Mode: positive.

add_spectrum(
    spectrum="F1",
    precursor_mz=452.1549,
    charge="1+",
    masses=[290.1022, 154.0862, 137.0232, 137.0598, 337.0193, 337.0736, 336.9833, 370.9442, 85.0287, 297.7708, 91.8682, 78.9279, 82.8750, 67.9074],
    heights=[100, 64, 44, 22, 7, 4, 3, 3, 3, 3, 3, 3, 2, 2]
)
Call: Ion formula C21H26NO10+; adduct and structure open. RT = 2.8 min.
Assigned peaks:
137.0232 C7H5O3+
137.0598 C8H9O2+
154.0862 C8H12NO2+
290.1022 C15H16NO5+
337.0193 C14H9O10+

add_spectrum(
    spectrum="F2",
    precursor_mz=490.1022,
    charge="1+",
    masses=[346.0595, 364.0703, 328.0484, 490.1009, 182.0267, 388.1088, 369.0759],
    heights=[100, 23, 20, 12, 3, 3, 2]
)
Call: Not annotated. RT = 3.1 min

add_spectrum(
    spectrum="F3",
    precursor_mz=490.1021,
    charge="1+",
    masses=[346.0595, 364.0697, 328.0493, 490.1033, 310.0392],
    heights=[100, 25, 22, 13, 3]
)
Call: No annotation. RT = 2.8 min

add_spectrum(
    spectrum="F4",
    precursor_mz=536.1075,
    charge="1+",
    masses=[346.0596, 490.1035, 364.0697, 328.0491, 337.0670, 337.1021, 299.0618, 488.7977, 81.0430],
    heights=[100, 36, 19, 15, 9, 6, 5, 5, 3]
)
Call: Not annotated. RT = 2.6 min

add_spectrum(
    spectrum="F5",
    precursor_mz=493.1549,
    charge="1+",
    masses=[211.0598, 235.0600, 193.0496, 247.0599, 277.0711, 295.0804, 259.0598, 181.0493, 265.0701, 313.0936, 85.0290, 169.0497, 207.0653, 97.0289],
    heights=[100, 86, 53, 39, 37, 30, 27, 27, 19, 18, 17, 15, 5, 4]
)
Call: C20H29O14+; most likely C20H28O14 as [M+H]+. No structure assigned. Class: Organooxygen compounds. RT = 3.3 min.
Assigned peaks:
85.0290 C4H5O2+
169.0497 C8H9O4+
181.0493 C9H9O4+
193.0496 C10H9O4+
207.0653 C11H11O4+
211.0598 C10H11O5+
235.0600 C12H11O5+
247.0599 C13H11O5+
259.0598 C14H11O5+
265.0701 C13H13O6+
295.0804 C14H15O7+
Chance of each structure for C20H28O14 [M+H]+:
CC(=O)c1c(O)cc(O)c(C2OC(CO)C(O)C(O)C2O)c1OC1OC(CO)C(O)C(O)C1O (in silico): 5%
CC(=O)c1c(O)cc(OC2OC(CO)C(O)C(O)C2O)c(C2OC(CO)C(O)C(O)C2O)c1O (in silico): 4%
CC(=O)c1c(OC2OC(CO)C(O)C(O)C2O)cc(O)c(C2OC(CO)C(O)C(O)C2O)c1O: 3%
none of these: 88%

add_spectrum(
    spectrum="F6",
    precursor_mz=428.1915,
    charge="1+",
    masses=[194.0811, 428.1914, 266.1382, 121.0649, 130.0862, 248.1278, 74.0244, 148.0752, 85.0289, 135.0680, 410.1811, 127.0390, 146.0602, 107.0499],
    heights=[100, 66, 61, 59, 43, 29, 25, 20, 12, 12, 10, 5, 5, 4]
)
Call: Best ion formula, uncertain: C20H30NO9+. RT = 3.1 min.
Assigned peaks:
74.0244 C2H4NO2+
85.0289 C4H5O2+
107.0499 C7H7O+
121.0649 C8H9O+
127.0390 C6H7O3+
130.0862 C6H12NO2+
135.0680 C8H9NO+•
146.0602 C9H8NO+
148.0752 C9H10NO+
194.0811 C10H12NO3+
248.1278 C14H18NO3+
266.1382 C14H20NO4+
410.1811 C20H28NO8+ (H2O lost)
428.1914 precursor

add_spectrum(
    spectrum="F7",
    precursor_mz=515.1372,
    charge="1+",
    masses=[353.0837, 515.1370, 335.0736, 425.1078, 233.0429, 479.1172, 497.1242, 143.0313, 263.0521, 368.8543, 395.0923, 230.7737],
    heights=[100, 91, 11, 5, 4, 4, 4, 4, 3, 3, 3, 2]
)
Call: C20H28NaO14+; most likely C20H28O14 as [M+Na]+. No structure assigned. RT = 3.3 min.
Assigned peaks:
233.0429 C10H10NaO5+
335.0736 C14H16NaO8+
353.0837 C14H18NaO9+
425.1078 C19H21O11+ (CH7NaO3 lost)
515.1370 precursor

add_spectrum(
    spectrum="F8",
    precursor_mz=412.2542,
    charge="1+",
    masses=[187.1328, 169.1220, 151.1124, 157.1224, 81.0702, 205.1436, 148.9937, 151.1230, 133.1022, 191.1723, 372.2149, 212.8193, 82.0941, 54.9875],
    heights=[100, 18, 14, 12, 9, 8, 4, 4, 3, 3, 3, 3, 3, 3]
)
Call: C18H38NO9+; most likely C18H34O9 as [M+NH4]+. No structure assigned. RT = 3.4 min.
Assigned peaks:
81.0702 C6H9+
151.1124 C10H15O+
157.1224 C9H17O2+
169.1220 C10H17O2+
187.1328 C10H19O3+
205.1436 C10H21O4+

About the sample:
Species: Peperomia obtusifolia
Instrument: Orbitrap Fusion
Study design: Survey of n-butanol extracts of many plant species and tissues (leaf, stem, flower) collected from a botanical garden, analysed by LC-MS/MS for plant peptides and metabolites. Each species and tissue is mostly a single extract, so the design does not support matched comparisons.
Material: leaf
Setting: botanical garden, adult live plants
Dataset: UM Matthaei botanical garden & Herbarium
